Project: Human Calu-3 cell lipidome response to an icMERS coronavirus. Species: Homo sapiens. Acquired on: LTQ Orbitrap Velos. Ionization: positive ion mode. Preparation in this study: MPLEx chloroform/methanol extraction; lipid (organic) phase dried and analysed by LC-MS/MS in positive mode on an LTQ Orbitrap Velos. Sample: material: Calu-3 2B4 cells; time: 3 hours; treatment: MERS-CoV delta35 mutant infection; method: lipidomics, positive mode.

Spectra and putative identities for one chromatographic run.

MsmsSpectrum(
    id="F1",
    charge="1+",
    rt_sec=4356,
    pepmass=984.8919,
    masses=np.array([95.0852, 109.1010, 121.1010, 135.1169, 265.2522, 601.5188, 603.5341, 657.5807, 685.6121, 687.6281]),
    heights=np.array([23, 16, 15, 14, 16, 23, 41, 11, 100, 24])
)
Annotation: triacylglycerol; TG 60:4; C63H114O6; [M+NH4]+.
Peak assignments: 687.6281 = C45H83O4+; 685.6121 = C45H81O4+; 657.5807 = C43H77O4+; 603.5341 = C39H71O4+; 601.5188 = C39H69O4+; 265.2522 = C18H33O+; 135.1169 = C10H15+; 121.1010 = C9H13+; 109.1010 = C8H13+; 95.0852 = C7H11+

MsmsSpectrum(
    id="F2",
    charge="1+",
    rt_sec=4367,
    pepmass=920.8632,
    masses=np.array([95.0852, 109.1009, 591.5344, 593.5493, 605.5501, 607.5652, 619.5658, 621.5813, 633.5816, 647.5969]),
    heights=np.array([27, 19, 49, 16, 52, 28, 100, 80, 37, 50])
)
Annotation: triacylglycerol; TG 55:1; C58H110O6; [M+NH4]+. Only the total of carbons and double bonds is known.
Peak assignments: 647.5969 = C42H79O4+; 633.5816 = C41H77O4+; 621.5813 = C40H77O4+; 619.5658 = C40H75O4+; 607.5652 = C39H75O4+; 605.5501 = C39H73O4+; 593.5493 = C38H73O4+; 591.5344 = C38H71O4+; 109.1009 = C8H13+; 95.0852 = C7H11+

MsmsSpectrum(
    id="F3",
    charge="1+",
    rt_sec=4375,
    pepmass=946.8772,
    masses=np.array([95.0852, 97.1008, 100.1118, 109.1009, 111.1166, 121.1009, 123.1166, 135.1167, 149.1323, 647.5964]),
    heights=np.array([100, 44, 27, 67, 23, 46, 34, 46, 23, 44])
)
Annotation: Composition C60H116NO6+; not identified further. Class: Glycerolipids.
Peak assignments: 647.5964 = C42H79O4+; 149.1323 = C11H17+; 135.1167 = C10H15+; 123.1166 = C9H15+; 121.1009 = C9H13+; 111.1166 = C8H15+; 109.1009 = C8H13+; 97.1008 = C7H13+; 95.0852 = C7H11+

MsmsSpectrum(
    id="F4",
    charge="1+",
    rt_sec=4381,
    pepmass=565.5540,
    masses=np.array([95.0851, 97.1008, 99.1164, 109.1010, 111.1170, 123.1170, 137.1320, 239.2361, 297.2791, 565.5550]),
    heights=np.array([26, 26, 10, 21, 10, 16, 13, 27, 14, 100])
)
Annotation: Best formula C37H72O3 as [M+H]+; not identified further.
Peak assignments: 565.5550 = C37H73O3+ precursor; 297.2791 = C19H37O2+; 239.2361 = C16H31O+; 137.1320 = C10H17+; 123.1170 = C9H15+; 111.1170 = C8H15+; 109.1010 = C8H13+; 99.1164 = C7H15+; 97.1008 = C7H13+; 95.0851 = C7H11+

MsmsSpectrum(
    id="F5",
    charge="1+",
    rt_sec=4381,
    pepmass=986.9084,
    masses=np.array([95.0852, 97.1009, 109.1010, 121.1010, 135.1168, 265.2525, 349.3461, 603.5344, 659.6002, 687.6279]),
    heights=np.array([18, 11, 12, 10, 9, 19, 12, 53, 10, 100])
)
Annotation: Lipid: TG 60:3 (C63H116O6, [M+NH4]+).
Peak assignments: 687.6279 = C45H83O4+; 603.5344 = C39H71O4+; 349.3461 = C24H45O+; 265.2525 = C18H33O+; 135.1168 = C10H15+; 121.1010 = C9H13+; 109.1010 = C8H13+; 97.1009 = C7H13+; 95.0852 = C7H11+

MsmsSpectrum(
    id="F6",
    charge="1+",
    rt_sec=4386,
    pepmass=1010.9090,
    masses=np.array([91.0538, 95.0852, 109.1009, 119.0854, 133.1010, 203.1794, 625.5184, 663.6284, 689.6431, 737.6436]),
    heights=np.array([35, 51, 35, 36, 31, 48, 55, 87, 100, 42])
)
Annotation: Level 3: TG 62:5 | C65H116O6 | [M+NH4]+.
Peak assignments: 737.6436 = C49H85O4+; 689.6431 = C45H85O4+; 663.6284 = C43H83O4+; 625.5184 = C41H69O4+; 203.1794 = C15H23+; 133.1010 = C10H13+; 119.0854 = C9H11+; 109.1009 = C8H13+; 95.0852 = C7H11+; 91.0538 = C7H7+

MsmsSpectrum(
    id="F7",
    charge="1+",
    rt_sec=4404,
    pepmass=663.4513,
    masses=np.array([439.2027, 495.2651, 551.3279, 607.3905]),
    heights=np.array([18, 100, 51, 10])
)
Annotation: C42H63O4P, seen as [M+H]+. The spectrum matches Tris(2,4-di-tert-butylphenyl)phosphate, CC(C)(C)c1ccc(OP(=O)(Oc2ccc(C(C)(C)C)cc2C(C)(C)C)Oc2ccc(C(C)(C)C)cc2C(C)(C)C)c(C(C)(C)C)c1 (MSI level 2). Belongs to Organic acids and derivatives / Organic phosphoric acids and derivatives.
Peak assignments: 607.3905 = C38H56O4P+ loss of C4H8; 551.3279 = C34H48O4P+ loss of C8H16; 495.2651 = C30H40O4P+ loss of C12H24; 439.2027 = C26H32O4P+

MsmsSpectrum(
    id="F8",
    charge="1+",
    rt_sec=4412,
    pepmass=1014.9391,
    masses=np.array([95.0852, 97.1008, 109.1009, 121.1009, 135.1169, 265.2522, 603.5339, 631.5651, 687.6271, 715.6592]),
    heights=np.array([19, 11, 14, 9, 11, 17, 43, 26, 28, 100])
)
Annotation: [M+NH4]+ of TG 62:3, C65H120O6 (rule-based lipid annotation).
Peak assignments: 715.6592 = C47H87O4+; 687.6271 = C45H83O4+; 631.5651 = C41H75O4+; 603.5339 = C39H71O4+; 265.2522 = C18H33O+; 135.1169 = C10H15+; 121.1009 = C9H13+; 109.1009 = C8H13+; 97.1008 = C7H13+; 95.0852 = C7H11+

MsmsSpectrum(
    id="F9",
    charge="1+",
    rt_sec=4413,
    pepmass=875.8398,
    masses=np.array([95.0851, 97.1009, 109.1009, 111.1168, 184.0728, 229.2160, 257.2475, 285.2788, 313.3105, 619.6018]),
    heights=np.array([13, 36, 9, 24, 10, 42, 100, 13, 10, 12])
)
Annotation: Ion C57H111O5+, likely [M+H]+ of C57H110O5; structure open. Class: Glycerolipids.
Peak assignments: 619.6018 = C41H79O3+; 313.3105 = C20H41O2+; 285.2788 = C18H37O2+; 257.2475 = C16H33O2+; 229.2160 = C14H29O2+; 111.1168 = C8H15+; 109.1009 = C8H13+; 97.1009 = C7H13+; 95.0851 = C7H11+

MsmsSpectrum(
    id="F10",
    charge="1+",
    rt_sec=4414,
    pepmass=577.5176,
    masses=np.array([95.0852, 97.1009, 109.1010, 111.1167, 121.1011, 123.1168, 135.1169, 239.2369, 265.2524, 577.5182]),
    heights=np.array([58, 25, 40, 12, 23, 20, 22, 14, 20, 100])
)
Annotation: Composition C37H69O4+; not identified further. Class: Glycerolipids.
Peak assignments: 577.5182 = C37H69O4+ precursor; 265.2524 = C18H33O+; 239.2369 = C16H31O+; 135.1169 = C10H15+; 123.1168 = C9H15+; 121.1011 = C9H13+; 111.1167 = C8H15+; 109.1010 = C8H13+; 97.1009 = C7H13+; 95.0852 = C7H11+

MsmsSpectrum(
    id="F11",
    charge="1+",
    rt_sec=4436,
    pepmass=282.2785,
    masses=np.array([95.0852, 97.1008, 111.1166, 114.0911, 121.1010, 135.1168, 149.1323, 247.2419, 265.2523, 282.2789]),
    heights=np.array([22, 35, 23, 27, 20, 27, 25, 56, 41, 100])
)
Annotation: [M+H]+ of FA 18:1 amide, C18H35NO; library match, given at the level the spectrum supports. The chain is known only by its carbons and double bonds. Compound class: fatty acid amide.
Peak assignments: 282.2789 = C18H36NO+ precursor; 265.2523 = C18H33O+ loss of NH3; 247.2419 = C18H31+ loss of H2O + NH3; 149.1323 = C11H17+ loss of C7H19NO; 135.1168 = C10H15+ loss of C8H21NO; 121.1010 = C9H13+ loss of C9H23NO; 114.0911 = C6H12NO+ loss of C12H24; 111.1166 = C8H15+ loss of C10H21NO; 97.1008 = C7H13+ loss of C11H23NO; 95.0852 = C7H11+ loss of C11H25NO

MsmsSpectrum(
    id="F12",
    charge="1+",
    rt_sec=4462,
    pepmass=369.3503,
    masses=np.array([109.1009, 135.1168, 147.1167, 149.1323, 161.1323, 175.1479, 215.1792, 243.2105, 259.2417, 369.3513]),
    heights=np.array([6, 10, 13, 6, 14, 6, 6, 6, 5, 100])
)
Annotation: Composition C27H45+; not identified further. Class: Steroids and steroid derivatives.
Peak assignments: 369.3513 = C27H45+ precursor; 259.2417 = C19H31+ loss of C8H14; 243.2105 = C18H27+ loss of C9H18; 215.1792 = C16H23+ loss of C11H22; 175.1479 = C13H19+ loss of C14H26; 161.1323 = C12H17+; 149.1323 = C11H17+; 147.1167 = C11H15+; 135.1168 = C10H15+; 109.1009 = C8H13+

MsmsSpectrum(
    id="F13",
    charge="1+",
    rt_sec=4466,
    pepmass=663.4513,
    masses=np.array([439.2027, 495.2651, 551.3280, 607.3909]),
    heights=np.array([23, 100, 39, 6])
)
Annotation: [M+H]+ of Tris(2,4-di-tert-butylphenyl)phosphate (C42H63O4P); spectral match. CC(C)(C)c1ccc(OP(=O)(Oc2ccc(C(C)(C)C)cc2C(C)(C)C)Oc2ccc(C(C)(C)C)cc2C(C)(C)C)c(C(C)(C)C)c1 No standard was run, so an isomer is possible. Belongs to Organic acids and derivatives / Organic phosphoric acids and derivatives.
Peak assignments: 607.3909 = C38H56O4P+ loss of C4H8; 551.3280 = C34H48O4P+ loss of C8H16; 495.2651 = C30H40O4P+ loss of C12H24; 439.2027 = C26H32O4P+

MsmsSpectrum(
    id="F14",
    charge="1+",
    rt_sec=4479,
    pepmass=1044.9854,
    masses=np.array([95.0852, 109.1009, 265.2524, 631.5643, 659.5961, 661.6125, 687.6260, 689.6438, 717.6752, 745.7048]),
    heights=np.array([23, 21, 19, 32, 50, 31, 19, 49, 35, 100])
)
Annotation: Ion formula probably C67H130NO6+.
Peak assignments: 745.7048 = C49H93O4+; 717.6752 = C47H89O4+; 689.6438 = C45H85O4+; 687.6260 = C45H83O4+; 661.6125 = C43H81O4+; 659.5961 = C43H79O4+; 631.5643 = C41H75O4+; 265.2524 = C18H33O+; 109.1009 = C8H13+; 95.0852 = C7H11+

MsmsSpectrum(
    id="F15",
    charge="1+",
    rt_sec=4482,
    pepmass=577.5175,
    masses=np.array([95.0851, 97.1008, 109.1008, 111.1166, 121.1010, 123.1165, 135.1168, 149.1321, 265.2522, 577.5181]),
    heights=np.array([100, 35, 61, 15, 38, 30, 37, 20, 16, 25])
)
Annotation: Composition C37H69O4+; not identified further. Class: Glycerolipids.
Peak assignments: 577.5181 = C37H69O4+ precursor; 265.2522 = C18H33O+; 149.1321 = C11H17+; 135.1168 = C10H15+; 123.1165 = C9H15+; 121.1010 = C9H13+; 111.1166 = C8H15+; 109.1008 = C8H13+; 97.1008 = C7H13+; 95.0851 = C7H11+

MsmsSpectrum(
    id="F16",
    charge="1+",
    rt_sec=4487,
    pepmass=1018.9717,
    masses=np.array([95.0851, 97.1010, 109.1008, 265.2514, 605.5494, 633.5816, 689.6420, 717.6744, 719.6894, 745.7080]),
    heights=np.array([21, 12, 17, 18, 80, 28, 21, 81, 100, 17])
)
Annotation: [M+NH4]+ of TG 62:1, C65H124O6 (rule-based lipid annotation). Sum composition; the individual chains are not resolved.
Peak assignments: 745.7080 = C49H93O4+; 719.6894 = C47H91O4+; 717.6744 = C47H89O4+; 689.6420 = C45H85O4+; 633.5816 = C41H77O4+; 605.5494 = C39H73O4+; 265.2514 = C18H33O+; 109.1008 = C8H13+; 97.1010 = C7H13+; 95.0851 = C7H11+

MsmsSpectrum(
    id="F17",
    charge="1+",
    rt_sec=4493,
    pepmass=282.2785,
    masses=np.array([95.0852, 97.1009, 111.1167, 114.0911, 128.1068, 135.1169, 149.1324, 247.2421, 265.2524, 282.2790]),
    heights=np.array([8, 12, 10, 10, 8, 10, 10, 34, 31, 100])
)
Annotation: FA 18:1 amide, C18H35NO, [M+H]+ (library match). Belongs to fatty acid amide.
Peak assignments: 282.2790 = C18H36NO+ precursor; 265.2524 = C18H33O+ loss of NH3; 247.2421 = C18H31+ loss of H2O + NH3; 149.1324 = C11H17+ loss of C7H19NO; 135.1169 = C10H15+ loss of C8H21NO; 128.1068 = C7H14NO+ loss of C11H22; 114.0911 = C6H12NO+ loss of C12H24; 111.1167 = C8H15+ loss of C10H21NO; 97.1009 = C7H13+ loss of C11H23NO; 95.0852 = C7H11+ loss of C11H25NO

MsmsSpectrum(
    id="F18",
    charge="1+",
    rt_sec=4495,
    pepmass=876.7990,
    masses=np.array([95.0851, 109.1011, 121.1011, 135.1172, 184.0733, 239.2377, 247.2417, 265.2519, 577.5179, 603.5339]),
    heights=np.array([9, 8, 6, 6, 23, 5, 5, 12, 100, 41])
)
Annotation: Level 3: TG 52:2 | C55H102O6 | [M+NH4]+.
Peak assignments: 603.5339 = C39H71O4+; 577.5179 = C37H69O4+; 265.2519 = C18H33O+; 247.2417 = C18H31+; 135.1172 = C10H15+; 121.1011 = C9H13+; 109.1011 = C8H13+; 95.0851 = C7H11+

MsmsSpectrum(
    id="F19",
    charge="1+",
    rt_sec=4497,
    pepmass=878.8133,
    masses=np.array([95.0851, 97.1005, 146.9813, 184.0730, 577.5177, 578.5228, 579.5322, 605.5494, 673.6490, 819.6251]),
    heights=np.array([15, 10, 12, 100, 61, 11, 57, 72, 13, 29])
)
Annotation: Level 3: TG 52:1 | C55H104O6 | [M+NH4]+.
Peak assignments: 673.6490 = C45H85O3+; 605.5494 = C39H73O4+; 579.5322 = C37H71O4+; 577.5177 = C37H69O4+; 97.1005 = C7H13+; 95.0851 = C7H11+

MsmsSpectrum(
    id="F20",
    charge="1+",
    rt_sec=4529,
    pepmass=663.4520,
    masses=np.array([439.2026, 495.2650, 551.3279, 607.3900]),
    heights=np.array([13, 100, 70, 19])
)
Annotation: Neutral formula C42H63O4P ([M+H]+); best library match Tris(2,4-di-tert-butylphenyl)phosphate, SMILES c1cc(OP(=O)(Oc2ccc(C(C)(C)C)cc2C(C)(C)C)Oc2ccc(C(C)(C)C)cc2C(C)(C)C)c(C(C)(C)C)cc1C(C)(C)C. Class: Organic acids and derivatives > Organic phosphoric acids and derivatives.
Peak assignments: 607.3900 = C38H56O4P+ loss of C4H8; 551.3279 = C34H48O4P+ loss of C8H16; 495.2650 = C30H40O4P+ loss of C12H24; 439.2026 = C26H32O4P+

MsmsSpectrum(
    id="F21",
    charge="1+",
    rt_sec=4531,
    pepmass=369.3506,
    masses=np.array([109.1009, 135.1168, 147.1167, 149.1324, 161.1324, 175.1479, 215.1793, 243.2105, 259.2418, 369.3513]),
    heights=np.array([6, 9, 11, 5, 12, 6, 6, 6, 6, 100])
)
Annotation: Composition C27H45+; not identified further. Class: Steroids and steroid derivatives.
Peak assignments: 369.3513 = C27H45+ precursor; 259.2418 = C19H31+ loss of C8H14; 243.2105 = C18H27+ loss of C9H18; 215.1793 = C16H23+ loss of C11H22; 175.1479 = C13H19+ loss of C14H26; 161.1324 = C12H17+; 149.1324 = C11H17+; 147.1167 = C11H15+; 135.1168 = C10H15+; 109.1009 = C8H13+

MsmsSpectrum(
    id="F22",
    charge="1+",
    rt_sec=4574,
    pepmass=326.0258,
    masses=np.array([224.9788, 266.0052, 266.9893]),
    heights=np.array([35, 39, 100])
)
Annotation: Best formula C12H11N3O4S2 as [M+H]+; not identified further.
Peak assignments: 266.9893 = C10H7N2O3S2+ loss of C2H5NO; 266.0052 = C10H8N3O2S2+ loss of C2H4O2; 224.9788 = C8H5N2O2S2+ loss of C4H7NO2

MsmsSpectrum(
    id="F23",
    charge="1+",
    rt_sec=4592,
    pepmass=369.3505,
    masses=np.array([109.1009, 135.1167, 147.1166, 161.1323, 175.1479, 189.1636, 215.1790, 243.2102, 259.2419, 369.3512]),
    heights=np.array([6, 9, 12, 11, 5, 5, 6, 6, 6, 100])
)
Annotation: Composition C27H45+; not identified further. Class: Steroids and steroid derivatives.
Peak assignments: 369.3512 = C27H45+ precursor; 259.2419 = C19H31+ loss of C8H14; 243.2102 = C18H27+ loss of C9H18; 215.1790 = C16H23+ loss of C11H22; 189.1636 = C14H21+ loss of C13H24; 175.1479 = C13H19+ loss of C14H26; 161.1323 = C12H17+; 147.1166 = C11H15+; 135.1167 = C10H15+; 109.1009 = C8H13+

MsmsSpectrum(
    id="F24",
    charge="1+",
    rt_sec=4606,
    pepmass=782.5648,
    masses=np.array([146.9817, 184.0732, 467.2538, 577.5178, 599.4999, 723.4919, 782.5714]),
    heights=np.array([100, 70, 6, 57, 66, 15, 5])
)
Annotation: [M+Na]+ of PC 34:1, C42H82NO8P.
Peak assignments: 782.5714 = C42H82NNaO8P+ precursor; 723.4919 = C39H73NaO8P+ loss of C3H9N; 599.4999 = C37H68NaO4+ loss of C5H14NO4P; 467.2538 = C23H41NaO6P+; 146.9817 = C2H5NaO4P+

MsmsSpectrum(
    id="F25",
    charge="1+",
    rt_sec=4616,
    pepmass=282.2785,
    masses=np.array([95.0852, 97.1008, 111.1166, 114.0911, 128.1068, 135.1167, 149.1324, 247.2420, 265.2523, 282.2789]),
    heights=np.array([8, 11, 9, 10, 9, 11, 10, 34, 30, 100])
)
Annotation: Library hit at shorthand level: FA 18:1 amide | C18H35NO | [M+H]+. (fatty acid amide).
Peak assignments: 282.2789 = C18H36NO+ precursor; 265.2523 = C18H33O+ loss of NH3; 247.2420 = C18H31+ loss of H2O + NH3; 149.1324 = C11H17+ loss of C7H19NO; 135.1167 = C10H15+ loss of C8H21NO; 128.1068 = C7H14NO+ loss of C11H22; 114.0911 = C6H12NO+ loss of C12H24; 111.1166 = C8H15+ loss of C10H21NO; 97.1008 = C7H13+ loss of C11H23NO; 95.0852 = C7H11+ loss of C11H25NO

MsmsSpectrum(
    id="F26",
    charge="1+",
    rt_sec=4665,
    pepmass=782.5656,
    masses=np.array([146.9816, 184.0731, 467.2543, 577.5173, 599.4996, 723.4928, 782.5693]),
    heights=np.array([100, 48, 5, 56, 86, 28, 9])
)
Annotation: [M+Na]+ of PC 34:1, C42H82NO8P.
Peak assignments: 782.5693 = C42H82NNaO8P+ precursor; 723.4928 = C39H73NaO8P+ loss of C3H9N; 599.4996 = C37H68NaO4+ loss of C5H14NO4P; 467.2543 = C23H41NaO6P+; 146.9816 = C2H5NaO4P+

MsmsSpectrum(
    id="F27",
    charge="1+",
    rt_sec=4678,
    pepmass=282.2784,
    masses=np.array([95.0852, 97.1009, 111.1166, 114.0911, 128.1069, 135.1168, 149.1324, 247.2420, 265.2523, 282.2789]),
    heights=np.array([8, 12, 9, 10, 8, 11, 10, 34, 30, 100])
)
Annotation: FA 18:1 amide, C18H35NO, [M+H]+ (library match). The chain is known only by its carbons and double bonds. (fatty acid amide).
Peak assignments: 282.2789 = C18H36NO+ precursor; 265.2523 = C18H33O+ loss of NH3; 247.2420 = C18H31+ loss of H2O + NH3; 149.1324 = C11H17+ loss of C7H19NO; 135.1168 = C10H15+ loss of C8H21NO; 128.1069 = C7H14NO+ loss of C11H22; 114.0911 = C6H12NO+ loss of C12H24; 111.1166 = C8H15+ loss of C10H21NO; 97.1009 = C7H13+ loss of C11H23NO; 95.0852 = C7H11+ loss of C11H25NO

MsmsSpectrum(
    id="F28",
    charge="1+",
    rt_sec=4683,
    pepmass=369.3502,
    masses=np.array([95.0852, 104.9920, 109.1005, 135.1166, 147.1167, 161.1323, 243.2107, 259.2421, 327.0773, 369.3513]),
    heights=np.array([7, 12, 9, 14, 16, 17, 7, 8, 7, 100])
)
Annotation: Composition C27H45+; not identified further. Class: Steroids and steroid derivatives.
Peak assignments: 369.3513 = C27H45+ precursor; 259.2421 = C19H31+ loss of C8H14; 243.2107 = C18H27+ loss of C9H18; 161.1323 = C12H17+; 147.1167 = C11H15+; 135.1166 = C10H15+; 109.1005 = C8H13+; 95.0852 = C7H11+

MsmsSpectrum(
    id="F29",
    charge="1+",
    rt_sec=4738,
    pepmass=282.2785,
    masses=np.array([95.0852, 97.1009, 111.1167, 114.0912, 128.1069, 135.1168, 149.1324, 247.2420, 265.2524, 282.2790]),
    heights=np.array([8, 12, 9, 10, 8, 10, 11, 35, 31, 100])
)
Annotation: [M+H]+ of FA 18:1 amide, C18H35NO; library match, given at the level the spectrum supports. Class: fatty acid amide.
Peak assignments: 282.2790 = C18H36NO+ precursor; 265.2524 = C18H33O+ loss of NH3; 247.2420 = C18H31+ loss of H2O + NH3; 149.1324 = C11H17+ loss of C7H19NO; 135.1168 = C10H15+ loss of C8H21NO; 128.1069 = C7H14NO+ loss of C11H22; 114.0912 = C6H12NO+ loss of C12H24; 111.1167 = C8H15+ loss of C10H21NO; 97.1009 = C7H13+ loss of C11H23NO; 95.0852 = C7H11+ loss of C11H25NO

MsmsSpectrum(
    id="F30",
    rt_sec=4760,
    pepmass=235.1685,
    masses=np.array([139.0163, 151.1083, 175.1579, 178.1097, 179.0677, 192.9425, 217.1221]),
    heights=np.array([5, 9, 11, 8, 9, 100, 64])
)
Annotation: No annotation.

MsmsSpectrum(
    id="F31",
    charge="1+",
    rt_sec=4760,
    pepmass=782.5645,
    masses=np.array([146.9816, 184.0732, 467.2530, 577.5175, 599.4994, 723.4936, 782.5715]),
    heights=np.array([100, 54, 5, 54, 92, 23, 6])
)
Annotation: [M+Na]+ of PC 34:1, C42H82NO8P.
Peak assignments: 782.5715 = C42H82NNaO8P+ precursor; 723.4936 = C39H73NaO8P+ loss of C3H9N; 599.4994 = C37H68NaO4+ loss of C5H14NO4P; 467.2530 = C23H41NaO6P+; 146.9816 = C2H5NaO4P+

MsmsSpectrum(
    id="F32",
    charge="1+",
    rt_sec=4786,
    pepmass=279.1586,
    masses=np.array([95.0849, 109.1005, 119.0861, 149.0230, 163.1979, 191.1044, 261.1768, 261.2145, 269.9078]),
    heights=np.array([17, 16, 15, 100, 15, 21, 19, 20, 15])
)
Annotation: Ion C16H23O4+, likely [M+H]+ of C16H22O4; structure open. Class: Benzene and substituted derivatives.
Peak assignments: 149.0230 = C8H5O3+ loss of C8H18O; 119.0861 = C9H11+ loss of C7H12O4; 109.1005 = C8H13+ loss of C8H10O4; 95.0849 = C7H11+ loss of C9H12O4
Possible structures for C16H22O4 [M+H]+ (probability): Dibutyl phthalate, CCCCOC(=O)c1ccccc1C(=O)OCCCC 30%; other 70%

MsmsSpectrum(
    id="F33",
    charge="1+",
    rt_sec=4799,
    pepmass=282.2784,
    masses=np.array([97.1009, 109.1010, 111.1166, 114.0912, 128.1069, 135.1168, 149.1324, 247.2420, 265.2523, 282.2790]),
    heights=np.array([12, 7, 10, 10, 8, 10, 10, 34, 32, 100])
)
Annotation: [M+H]+ of FA 18:1 amide, C18H35NO; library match, given at the level the spectrum supports. (fatty acid amide).
Peak assignments: 282.2790 = C18H36NO+ precursor; 265.2523 = C18H33O+ loss of NH3; 247.2420 = C18H31+ loss of H2O + NH3; 149.1324 = C11H17+ loss of C7H19NO; 135.1168 = C10H15+ loss of C8H21NO; 128.1069 = C7H14NO+ loss of C11H22; 114.0912 = C6H12NO+ loss of C12H24; 111.1166 = C8H15+ loss of C10H21NO; 109.1010 = C8H13+ loss of C10H23NO; 97.1009 = C7H13+ loss of C11H23NO

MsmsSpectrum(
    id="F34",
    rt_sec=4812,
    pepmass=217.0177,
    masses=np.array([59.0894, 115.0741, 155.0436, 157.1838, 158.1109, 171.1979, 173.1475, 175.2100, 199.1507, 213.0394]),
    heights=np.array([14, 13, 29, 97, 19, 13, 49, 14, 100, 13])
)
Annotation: Unassigned.

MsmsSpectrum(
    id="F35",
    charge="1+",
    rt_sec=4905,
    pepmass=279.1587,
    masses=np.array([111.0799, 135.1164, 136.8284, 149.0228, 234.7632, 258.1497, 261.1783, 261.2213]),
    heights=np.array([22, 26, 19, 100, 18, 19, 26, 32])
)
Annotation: Ion C16H23O4+, likely [M+H]+ of C16H22O4; structure open. Class: Benzene and substituted derivatives.
Peak assignments: 149.0228 = C8H5O3+ loss of C8H18O; 135.1164 = C10H15+ loss of C6H8O4; 111.0799 = C7H11O+ loss of C9H12O3
Possible structures for C16H22O4 [M+H]+ (probability): Dibutyl phthalate, CCCCOC(=O)c1ccccc1C(=O)OCCCC 47%; Diisobutyl phthalate, CC(C)COC(=O)c1ccccc1C(=O)OCC(C)C 4%; Octyl hydrogen phthalate, CCCCCCCCOC(=O)c1ccccc1C(=O)O 4%; other 45%

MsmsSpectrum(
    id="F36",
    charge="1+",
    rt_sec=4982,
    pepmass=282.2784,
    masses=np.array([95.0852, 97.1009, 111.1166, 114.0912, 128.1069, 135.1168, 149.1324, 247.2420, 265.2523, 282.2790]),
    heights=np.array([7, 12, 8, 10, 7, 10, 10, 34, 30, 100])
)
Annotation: [M+H]+ of FA 18:1 amide, C18H35NO; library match, given at the level the spectrum supports. Belongs to fatty acid amide.
Peak assignments: 282.2790 = C18H36NO+ precursor; 265.2523 = C18H33O+ loss of NH3; 247.2420 = C18H31+ loss of H2O + NH3; 149.1324 = C11H17+ loss of C7H19NO; 135.1168 = C10H15+ loss of C8H21NO; 128.1069 = C7H14NO+ loss of C11H22; 114.0912 = C6H12NO+ loss of C12H24; 111.1166 = C8H15+ loss of C10H21NO; 97.1009 = C7H13+ loss of C11H23NO; 95.0852 = C7H11+ loss of C11H25NO

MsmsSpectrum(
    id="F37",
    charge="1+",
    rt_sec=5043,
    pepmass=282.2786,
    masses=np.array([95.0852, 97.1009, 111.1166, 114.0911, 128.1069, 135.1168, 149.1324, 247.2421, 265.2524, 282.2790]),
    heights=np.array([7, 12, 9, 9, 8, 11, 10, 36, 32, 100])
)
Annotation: C18H35NO, seen as [M+H]+: FA 18:1 amide. The chain is known only by its carbons and double bonds. (fatty acid amide).
Peak assignments: 282.2790 = C18H36NO+ precursor; 265.2524 = C18H33O+ loss of NH3; 247.2421 = C18H31+ loss of H2O + NH3; 149.1324 = C11H17+ loss of C7H19NO; 135.1168 = C10H15+ loss of C8H21NO; 128.1069 = C7H14NO+ loss of C11H22; 114.0911 = C6H12NO+ loss of C12H24; 111.1166 = C8H15+ loss of C10H21NO; 97.1009 = C7H13+ loss of C11H23NO; 95.0852 = C7H11+ loss of C11H25NO

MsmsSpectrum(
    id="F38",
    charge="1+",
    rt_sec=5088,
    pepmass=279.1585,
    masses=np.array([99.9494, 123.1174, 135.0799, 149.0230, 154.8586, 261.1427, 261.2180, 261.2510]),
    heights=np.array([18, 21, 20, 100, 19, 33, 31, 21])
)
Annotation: Ion C16H23O4+, likely [M+H]+ of C16H22O4; structure open. Class: Benzene and substituted derivatives.
Peak assignments: 149.0230 = C8H5O3+ loss of C8H18O; 135.0799 = C9H11O+ loss of C7H12O3; 123.1174 = C9H15+ loss of C7H8O4
Possible structures for C16H22O4 [M+H]+ (probability): Dibutyl phthalate, CCCCOC(=O)c1ccccc1C(=O)OCCCC 44%; Diisobutyl phthalate, CC(C)COC(=O)c1ccccc1C(=O)OCC(C)C 5%; Octyl hydrogen phthalate, CCCCCCCCOC(=O)c1ccccc1C(=O)O 4%; other 47%

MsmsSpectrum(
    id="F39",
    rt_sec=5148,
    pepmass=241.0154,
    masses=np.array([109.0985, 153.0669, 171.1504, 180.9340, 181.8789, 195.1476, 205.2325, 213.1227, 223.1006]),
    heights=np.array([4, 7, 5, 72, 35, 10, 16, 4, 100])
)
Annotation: Unknown.

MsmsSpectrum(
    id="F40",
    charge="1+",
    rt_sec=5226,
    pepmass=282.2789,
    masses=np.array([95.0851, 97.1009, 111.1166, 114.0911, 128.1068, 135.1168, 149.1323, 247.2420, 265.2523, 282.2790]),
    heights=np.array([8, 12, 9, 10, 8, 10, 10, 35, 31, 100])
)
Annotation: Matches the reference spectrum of FA 18:1 amide: C18H35NO, ion [M+H]+. The chain is known only by its carbons and double bonds. Belongs to fatty acid amide.
Peak assignments: 282.2790 = C18H36NO+ precursor; 265.2523 = C18H33O+ loss of NH3; 247.2420 = C18H31+ loss of H2O + NH3; 149.1323 = C11H17+ loss of C7H19NO; 135.1168 = C10H15+ loss of C8H21NO; 128.1068 = C7H14NO+ loss of C11H22; 114.0911 = C6H12NO+ loss of C12H24; 111.1166 = C8H15+ loss of C10H21NO; 97.1009 = C7H13+ loss of C11H23NO; 95.0851 = C7H11+ loss of C11H25NO

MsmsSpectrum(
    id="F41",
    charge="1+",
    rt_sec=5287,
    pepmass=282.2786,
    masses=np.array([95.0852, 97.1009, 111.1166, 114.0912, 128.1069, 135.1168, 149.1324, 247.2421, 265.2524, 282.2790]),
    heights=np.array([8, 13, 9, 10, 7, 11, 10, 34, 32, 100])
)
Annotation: [M+H]+ of FA 18:1 amide, C18H35NO; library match, given at the level the spectrum supports. Class: fatty acid amide.
Peak assignments: 282.2790 = C18H36NO+ precursor; 265.2524 = C18H33O+ loss of NH3; 247.2421 = C18H31+ loss of H2O + NH3; 149.1324 = C11H17+ loss of C7H19NO; 135.1168 = C10H15+ loss of C8H21NO; 128.1069 = C7H14NO+ loss of C11H22; 114.0912 = C6H12NO+ loss of C12H24; 111.1166 = C8H15+ loss of C10H21NO; 97.1009 = C7H13+ loss of C11H23NO; 95.0852 = C7H11+ loss of C11H25NO
